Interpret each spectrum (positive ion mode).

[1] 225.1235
• 57.0342 , 97 [C3H5O+]
• 58.0658 , 88 [C3H8N+]
• 65.0390 , 8 [C5H5+]
• 69.0339 , 6 [C4H5O+]
• 70.0658 , 70 [C4H8N+]
• 75.0445 , 40 [C3H7O2+]
• 84.0448 , 12 [C4H6NO+]
• 85.0291 , 6 [C4H5O2+]
• 88.0762 , 100 [C4H10NO+]
• 92.0500 , 77 [C6H6N+]
• 93.0578 , 11 [C6H7N+•]
• 93.0702 , 9 [C7H9+]
• 94.0652 , 11 [C6H8N+]
• 95.0497 , 8 [C6H7O+]
• 98.0599 , 7 [C5H8NO+]
• 104.0496 , 16 [C7H6N+]
• 106.0654 , 35 [C7H8N+]
• 107.0864 , 7 [C8H11+]
• 109.0648 , 9 [C7H9O+]
• 111.0440 , 8 [C6H7O2+]
• 120.0444 , 13 [C7H6NO+]
• 120.0807 , 8 [C8H10N+]
• 121.0646 , 7 [C8H9O+]
• 123.0816 , 8 [C8H11O+]
• 123.0917 , 44 [C7H11N2+]
• 125.0603 , 7 [C7H9O2+]
• 126.0913 , 14 [C7H12NO+ loss of C4H5NO2]
• 130.0653 , 10 [C9H8N+ loss of C2H9NO3]
• 132.0804 , 6 [C9H10N+ loss of C2H7NO3]
• 133.0760 , 7 [C8H9N2+ loss of C3H8O3]
• 133.1017 , 6 [C10H13+ loss of CH4N2O3]
• 148.0761 , 7 [C9H10NO+ loss of C2H7NO2]
• 149.0717 , 27 [C8H9N2O+ loss of C3H8O2]
• 176.0697 , 6
• 179.1056 , 8
• 207.1145 , 11
Annotation: C11H17N2O3+; most likely C11H16N2O3 as [M+H]+. No structure assigned. Estimated probability 0.92. RT 2.8 min.

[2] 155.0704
• 51.9407 , 8
• 55.0549 , 4 [C4H7+]
• 55.9351 , 12
• 67.0549 , 11 [C5H7+ loss of C3H4O3]
• 69.0340 , 9 [C4H5O+ loss of C4H6O2]
• 69.0705 , 4 [C5H9+ loss of C3H2O3]
• 71.0498 , 12 [C4H7O+ loss of C4H4O2]
• 72.9378 , 22
• 79.0547 , 3 [C6H7+ loss of C2H4O3]
• 81.0704 , 10 [C6H9+ loss of C2H2O3]
• 83.9306 , 3
• 85.0293 , 4 [C4H5O2+ loss of C4H6O]
• 85.0654 , 5 [C5H9O+ loss of C3H2O2]
• 85.9459 , 5
• 90.9479 , 12
• 91.0547 , 3 [C7H7+ loss of CH2O2 + H2O]
• 95.0497 , 48 [C6H7O+ loss of C2H4O2]
• 95.0860 , 7
• 97.0652 , 9 [C6H9O+ loss of C2H2O2]
• 99.0443 , 6 [C5H7O2+ loss of C3H4O]
• 109.0649 , 9 [C7H9O+ loss of CH2O2]
• 109.1016 , 20
• 111.0442 , 4 [C6H7O2+ loss of C2H4O]
• 113.0605 , 5 [C6H9O2+ loss of C2H2O]
• 113.9638 , 25
• 119.9507 , 3
• 125.0598 , 6 [C7H9O2+ loss of CH2O]
• 127.0755 , 9 [C7H11O2+ loss of CO]
• 128.9511 , 8
• 131.9744 , 23
• 137.0598 , 4 [C8H9O2+ loss of H2O]
• 137.0968 , 12
• 140.0468 , 25 [C7H8O3+•]
• 146.9616 , 6
• 149.9620 , 5
• 155.0705 , 100 [C8H11O3+ precursor]
Annotation: Ion formula C8H11O3+; adduct and structure open. Estimated probability 0.99. RT 3.0 min.

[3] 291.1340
• 70.0655 , 6 [C4H8N+]
• 87.0451 , 3
• 95.0847 , 3
• 97.0652 , 3
• 98.0604 , 15 [C5H8NO+]
• 104.0708 , 5 [C4H10NO2+]
• 108.9262 , 3
• 115.0546 , 4
• 116.0708 , 21 [C5H10NO2+]
• 121.0653 , 3
• 138.0911 , 4
• 142.0655 , 4 [C10H8N+]
• 144.0807 , 20 [C10H10N+]
• 170.0605 , 11 [C11H8NO+]
• 188.0706 , 100 [C11H10NO2+]
• 189.0901 , 4
• 190.0859 , 4 [C11H12NO2+]
• 203.1062 , 3
• 219.0267 , 6
• 219.0487 , 11
• 227.1080 , 3
• 231.1007 , 3
• 245.1271 , 6
• 273.1227 , 11
• 273.1583 , 5
• 291.1334 , 43 [C15H19N2O4+ precursor]
Annotation: C15H19N2O4+; most likely C15H18N2O4 as [M+H]+. No structure assigned. Likely class: Indoles and derivatives. Estimated probability 0.96. RT 2.9 min.

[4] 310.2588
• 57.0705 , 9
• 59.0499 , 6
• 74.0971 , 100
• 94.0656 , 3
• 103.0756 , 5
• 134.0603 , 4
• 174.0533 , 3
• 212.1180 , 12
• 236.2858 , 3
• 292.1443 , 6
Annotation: No confident match or formula. RT 3.0 min.

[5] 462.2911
• 57.0342 , 9 [C3H5O+]
• 59.0499 , 3
• 74.0971 , 1
• 87.0447 , 8 [C4H7O2+]
• 89.0602 , 100 [C4H9O2+]
• 99.0446 , 2
• 101.0602 , 13 [C5H9O2+]
• 107.0707 , 2
• 131.0709 , 1
• 133.0861 , 68 [C6H13O3+]
• 145.0860 , 22 [C7H13O3+]
• 151.0967 , 1
• 177.1129 , 3
• 189.1123 , 5 [C9H17O4+]
• 207.1230 , 2
• 251.1493 , 2
Annotation: C19H44NO11+; most likely C19H40O11 as [M+NH4]+. No structure assigned. Likely class: Glycerolipids. Estimated probability 0.99. RT 2.8 min.
Candidates for C19H40O11 [M+NH4]+, with the chance of each: 0.06 OCCOCCOCCOCCOCC(O)COCCOCCOCCOCCO (in silico); 0.05 OCCOCCOCCOCCOCCOCC(O)COCCOCCOCCO (in silico); 0.89 something else

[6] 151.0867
• 53.0393 , 4 [C4H5+ loss of C4H6N2O]
• 58.0294 , 4 [C2H4NO+ loss of C6H7N]
• 65.0392 , 14 [C5H5+ loss of C3H6N2O]
• 67.0550 , 4 [C5H7+ loss of C3H4N2O]
• 79.0547 , 5 [C6H7+ loss of C2H4N2O]
• 81.0705 , 6 [C6H9+ loss of C2H2N2O]
• 84.0562 , 3
• 91.0545 , 4 [C7H7+ loss of CH4N2O]
• 92.0498 , 10 [C6H6N+ loss of C2H5NO]
• 93.0340 , 15 [C6H5O+ loss of C2H6N2]
• 93.0575 , 5
• 93.0702 , 5 [C7H9+ loss of CH2N2O]
• 94.0656 , 60 [C6H8N+ loss of C2H3NO]
• 95.0496 , 14 [C6H7O+ loss of C2H4N2]
• 95.0860 , 6 [C7H11+ loss of CN2O]
• 100.0246 , 4
• 104.0500 , 9 [C7H6N+ loss of CH5NO]
• 105.0449 , 4 [C6H5N2+ loss of C2H6O]
• 105.0703 , 8
• 106.0655 , 19 [C7H8N+ loss of CH3NO]
• 107.0858 , 4
• 108.0685 , 100 [C6H8N2+•]
• 109.0650 , 6 [C7H9O+ loss of CH2N2]
• 109.1013 , 4
• 111.0444 , 30
• 120.0448 , 36 [C7H6NO+ loss of CH5N]
• 121.0524 , 8
• 122.0604 , 9 [C7H8NO+ loss of CH3N]
• 123.0437 , 3
• 123.0808 , 5
• 123.0918 , 23 [C7H11N2+ loss of CO]
• 124.0762 , 4
• 128.0192 , 7
• 133.0656 , 3
• 133.0761 , 7 [C8H9N2+ loss of H2O]
• 151.0867 , 28 [C8H11N2O+ precursor]
Annotation: Ion formula C8H11N2O+; adduct and structure open. Estimated probability 1.00. RT 3.0 min.

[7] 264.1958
• 55.9351 , 1
• 56.0502 , 4 [C3H6N+]
• 58.0658 , 20 [C3H8N+]
• 66.0470 , 2
• 91.0547 , 100 [C7H7+]
• 93.0577 , 8
• 94.0657 , 1
• 145.9900 , 3
• 164.0003 , 1
• 172.1332 , 37 [C9H18NO2+ loss of C7H8]
• 180.9822 , 1
• 204.1027 , 1
• 246.1124 , 1
• 247.0913 , 1
• 264.1958 , 74 [C16H26NO2+ precursor]
Annotation: C16H26NO2+; most likely C16H26NO2 as [M]+. No structure assigned. Likely class: Benzene and substituted derivatives. Estimated probability 0.90. RT 3.0 min.
Candidates for C16H26NO2 [M]+, with the chance of each: 0.18 C[N+](C)(CCCCCCC(=O)O)Cc1ccccc1 (in silico); 0.82 something else

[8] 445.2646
• 57.0342 , 8 [C3H5O+]
• 59.0497 , 4
• 74.0971 , 3
• 83.0496 , 1
• 87.0446 , 9 [C4H7O2+]
• 89.0602 , 100 [C4H9O2+]
• 101.0601 , 11 [C5H9O2+]
• 107.0706 , 3
• 133.0860 , 54 [C6H13O3+]
• 145.0861 , 10 [C7H13O3+]
• 151.0963 , 1
• 155.0567 , 5
• 189.1112 , 1
• 223.9551 , 1
• 246.1485 , 1
• 274.1424 , 2
• 427.2062 , 1
Annotation: C19H41O11+; most likely C19H40O11 as [M+H]+. No structure assigned. Likely class: Glycerolipids. Estimated probability 0.97. RT 2.9 min.

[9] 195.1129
• 65.0392 , 1
• 68.0500 , 3
• 69.0341 , 7 [C4H5O+]
• 70.0657 , 2
• 71.0497 , 3
• 72.0450 , 3
• 82.0656 , 5 [C5H8N+]
• 84.0447 , 1
• 86.0606 , 2
• 89.0603 , 1
• 92.0502 , 2
• 93.0339 , 2
• 94.0656 , 7 [C6H8N+]
• 95.0495 , 2
• 98.0605 , 11 [C5H8NO+ loss of C5H7NO]
• 99.0683 , 1
• 100.0761 , 12 [C5H10NO+ loss of C5H5NO]
• 106.0656 , 2
• 108.0685 , 17 [C6H8N2+•]
• 110.0604 , 28 [C6H8NO+ loss of C4H7NO]
• 111.0445 , 2
• 120.0448 , 6 [C7H6NO+ loss of C3H9NO]
• 122.0598 , 1
• 123.0919 , 2
• 126.0550 , 5 [C6H8NO2+ loss of C4H7N]
• 127.0629 , 22
• 128.0708 , 100 [C6H10NO2+ loss of C4H5N]
• 135.1171 , 2
• 137.0596 , 1
• 138.0656 , 2
• 149.0965 , 1
• 152.1067 , 2
• 165.0885 , 2
• 167.1184 , 1
• 168.1020 , 7 [C9H14NO2+ loss of HCN]
• 195.1133 , 14 [C10H15N2O2+ precursor]
Annotation: Ion formula C10H15N2O2+; adduct and structure open. Estimated probability 0.99. RT 3.0 min.

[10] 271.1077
• 55.0184 , 4 [C3H3O+]
• 87.0444 , 17 [C4H7O2+]
• 105.0706 , 8 [C8H9+]
• 129.9612 , 4
• 135.0802 , 5 [C9H11O+]
• 168.0681 , 28 [C11H8N2+•]
• 207.0917 , 47 [C14H11N2+ loss of CH2O2 + H2O]
• 211.1129 , 5
• 218.9035 , 4
• 235.0870 , 29 [C15H11N2O+ loss of 2 H2O]
• 253.0973 , 81 [C15H13N2O2+ loss of H2O]
• 254.0766 , 7
• 254.1049 , 100 [C15H14N2O2+•]
• 271.1072 , 63 [C15H15N2O3+ precursor]
Annotation: C15H15N2O3+; most likely C15H14N2O3 as [M+H]+. No structure assigned. Estimated probability 0.70. RT 3.0 min.

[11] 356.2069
• 56.0502 , 5 [C3H6N+]
• 72.0815 , 6 [C4H10N+]
• 74.0610 , 13 [C3H8NO+]
• 74.0970 , 22 [C4H12N+]
• 98.0966 , 4
• 116.1072 , 100 [C6H14NO+]
• 124.0756 , 3
• 130.8643 , 3
• 145.0647 , 3
• 166.0878 , 3
• 202.1980 , 3
• 224.9646 , 3
• 284.1868 , 7 [C15H26NO4+ loss of C3H4O2]
Annotation: C18H30NO6+; most likely C18H29NO6 as [M+H]+. No structure assigned. Estimated probability 0.92. RT 3.0 min.
Candidates for C18H29NO6 [M+H]+, with the chance of each: 0.18 CC(C)NCC(O)COc1ccc(COCCOC(C)C(=O)O)cc1; 0.82 something else

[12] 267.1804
• 55.0186 , 19 [C3H3O+]
• 57.0341 , 6 [C3H5O+]
• 59.0499 , 47 [C3H7O+]
• 64.9793 , 3
• 72.0813 , 5
• 74.0969 , 4
• 85.0654 , 3
• 87.0444 , 6 [C4H7O2+]
• 89.0602 , 100 [C4H9O2+]
• 93.0699 , 4
• 102.9946 , 6
• 103.0754 , 4 [C5H11O2+]
• 105.0705 , 3
• 107.0858 , 4 [C8H11+]
• 109.0649 , 4
• 123.0802 , 3
• 131.0255 , 10
• 133.0860 , 43 [C6H13O3+]
• 149.0964 , 3
• 153.1024 , 3
• 159.0208 , 25
• 161.0586 , 3
• 161.0959 , 5
• 171.1180 , 3
• 173.0959 , 3
• 177.0307 , 11
• 179.1057 , 4
• 195.0925 , 3
• 196.0945 , 8
• 203.1060 , 5
• 213.0316 , 29
• 223.7875 , 5
• 231.0421 , 20
• 231.1377 , 3
• 249.0522 , 91
• 249.1160 , 4
Annotation: C12H27O6+; most likely C12H26O6 as [M+H]+. No structure assigned. Estimated probability 0.94. RT 2.8 min.
Candidates for C12H26O6 [M+H]+, with the chance of each: 0.12 OCCCOCCCOCCOCCOCCO (in silico); 0.04 CC(O)COC(C)COCCOCCOCCO (in silico); 0.84 something else

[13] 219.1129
• 56.0503 , 3
• 57.0534 , 2
• 85.1112 , 2
• 93.0704 , 2
• 105.0702 , 3
• 131.0866 , 2
• 133.1018 , 2
• 134.0581 , 4
• 134.9229 , 2
• 135.0804 , 3
• 145.1015 , 3
• 159.0920 , 31 [C10H11N2+ loss of C2H4O2]
• 159.1168 , 4
• 160.0759 , 12 [C10H10NO+ loss of C2H5NO]
• 161.0960 , 3
• 163.1119 , 5 [C11H15O+ loss of CN2O]
• 173.0948 , 3
• 173.1092 , 3
• 173.1325 , 3
• 201.1025 , 91 [C12H13N2O+ loss of H2O]
• 201.1247 , 3
• 203.1431 , 6
• 219.1134 , 100 [C12H15N2O2+ precursor]
Annotation: C12H15N2O2+; most likely C12H14N2O2 as [M+H]+. No structure assigned. Estimated probability 0.90. RT 2.8 min.

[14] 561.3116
• 66.9051 , 5
• 73.0290 , 20 [C3H5O2+]
• 81.0340 , 18 [C5H5O+]
• 83.0495 , 14 [C5H7O+]
• 85.0287 , 6 [C4H5O2+]
• 87.0445 , 27 [C4H7O2+]
• 89.0602 , 83 [C4H9O2+]
• 95.0497 , 64 [C6H7O+]
• 99.0445 , 7 [C5H7O2+]
• 111.0443 , 100 [C6H7O2+]
• 113.0599 , 9 [C6H9O2+]
• 133.0862 , 32 [C6H13O3+]
• 137.0597 , 11 [C8H9O2+]
• 145.0665 , 5
• 155.0701 , 11 [C8H11O3+]
• 165.0279 , 6
• 174.1967 , 5
• 198.8494 , 5
• 199.0957 , 35
• 222.7909 , 9
• 243.1227 , 8 [C12H19O5+]
• 450.9205 , 5
• 500.4616 , 5
Annotation: Ion formula C24H49O14+; adduct and structure open. This ion alone may not settle the call. Estimated probability 0.94. RT 3.0 min.

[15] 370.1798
• 71.0496 , 4
• 74.0971 , 30
• 87.0453 , 2
• 89.0598 , 6
• 112.1124 , 30 [C7H14N+]
• 115.0759 , 3
• 123.0799 , 2
• 130.0812 , 2
• 130.0939 , 2
• 133.0859 , 7
• 151.0963 , 3
• 155.1166 , 2
• 196.0066 , 3 [C8H6NO3S+]
• 214.0171 , 3 [C8H8NO4S+]
• 214.8102 , 2
• 230.1864 , 2
• 242.0198 , 3
• 242.0481 , 100 [C10H12NO4S+]
• 370.1788 , 66 [C17H28N3O4S+ precursor]
Annotation: Tentative: Amisulpride (C17H27N3O4S, [M+H]+), CCN1CCCC1CNC(=O)c1cc(S(=O)(=O)CC)c(N)cc1OC, or a close isomer. Belongs to Benzenoids / Benzene and substituted derivatives. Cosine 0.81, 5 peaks. RT 2.9 min.

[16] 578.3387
• 67.0548 , 5 [C5H7+]
• 69.0342 , 5 [C4H5O+]
• 73.0290 , 23 [C3H5O2+]
• 81.0340 , 17 [C5H5O+]
• 83.0496 , 10 [C5H7O+]
• 85.0289 , 5 [C4H5O2+]
• 87.0445 , 30 [C4H7O2+]
• 89.0602 , 98 [C4H9O2+]
• 95.0495 , 45 [C6H7O+]
• 99.0442 , 15 [C5H7O2+]
• 109.0651 , 6 [C7H9O+]
• 111.0444 , 100 [C6H7O2+]
• 113.0601 , 11 [C6H9O2+]
• 125.0594 , 3
• 129.0547 , 3
• 131.0704 , 6 [C6H11O3+]
• 133.0860 , 48 [C6H13O3+]
• 137.0596 , 14 [C8H9O2+]
• 149.0312 , 3
• 155.0706 , 22 [C8H11O3+]
• 157.0857 , 4
• 199.0964 , 55 [C10H15O4+]
• 221.0247 , 8
• 243.1229 , 19 [C12H19O5+]
• 319.3281 , 3
Annotation: C24H52NO14+; most likely C24H48O14 as [M+NH4]+. No structure assigned. Likely class: Organooxygen compounds. Estimated probability 0.93. RT 3.0 min.

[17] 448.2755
• 50.9982 , 6
• 57.0341 , 13 [C3H5O+]
• 74.0971 , 12
• 81.0342 , 9 [C5H5O+]
• 87.0446 , 100 [C4H7O2+]
• 89.0603 , 60 [C4H9O2+]
• 99.0441 , 23 [C5H7O2+]
• 101.0599 , 24 [C5H9O2+]
• 113.0615 , 7
• 125.0596 , 15 [C7H9O2+]
• 131.0703 , 25 [C6H11O3+]
• 133.0861 , 24 [C6H13O3+]
• 145.0862 , 15 [C7H13O3+]
• 175.0959 , 7 [C8H15O4+]
• 189.9693 , 6
• 303.3349 , 11
Annotation: C18H42NO11+; most likely C18H38O11 as [M+NH4]+. No structure assigned. Estimated probability 0.95. RT 2.7 min.

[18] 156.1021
• 55.0551 , 6 [C4H7+]
• 57.0706 , 5 [C4H9+ loss of C4H5NO2]
• 58.0658 , 18 [C3H8N+ loss of C5H6O2]
• 69.0705 , 27 [C5H9+ loss of C3H5NO2]
• 72.0450 , 7 [C3H6NO+ loss of C5H8O]
• 82.0654 , 6 [C5H8N+ loss of C3H6O2]
• 83.0864 , 6 [C6H11+ loss of C2H3NO2]
• 93.0704 , 8 [C7H9+ loss of CH5NO2]
• 95.0860 , 15 [C7H11+ loss of CH3NO2]
• 96.0524 , 7
• 97.0653 , 13 [C6H9O+ loss of C2H5NO]
• 100.1124 , 19 [C6H14N+ loss of C2O2]
• 108.0816 , 7 [C7H10N+ loss of CH4O2]
• 110.0604 , 12 [C6H8NO+ loss of C2H6O]
• 110.0713 , 14
• 110.0965 , 17 [C7H12N+ loss of CH2O2]
• 111.0809 , 18 [C7H11O+ loss of CH3NO]
• 126.0918 , 12 [C7H12NO+ loss of CH2O]
• 128.1063 , 7 [C7H14NO+ loss of CO]
• 134.0709 , 5
• 138.0913 , 26 [C8H12NO+ loss of H2O]
• 139.0754 , 92 [C8H11O2+ loss of NH3]
• 156.1019 , 100 [C8H14NO2+ precursor]
Annotation: Ion formula C8H14NO2+; adduct and structure open. Estimated probability 0.99. RT 2.9 min.

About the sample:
Source given for the study: environmental samples
Instrument: Q Exactive HF
Preparation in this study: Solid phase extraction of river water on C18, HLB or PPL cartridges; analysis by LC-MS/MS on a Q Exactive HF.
Material: river water dissolved organic matter
Extract: HLB solid phase extraction
Data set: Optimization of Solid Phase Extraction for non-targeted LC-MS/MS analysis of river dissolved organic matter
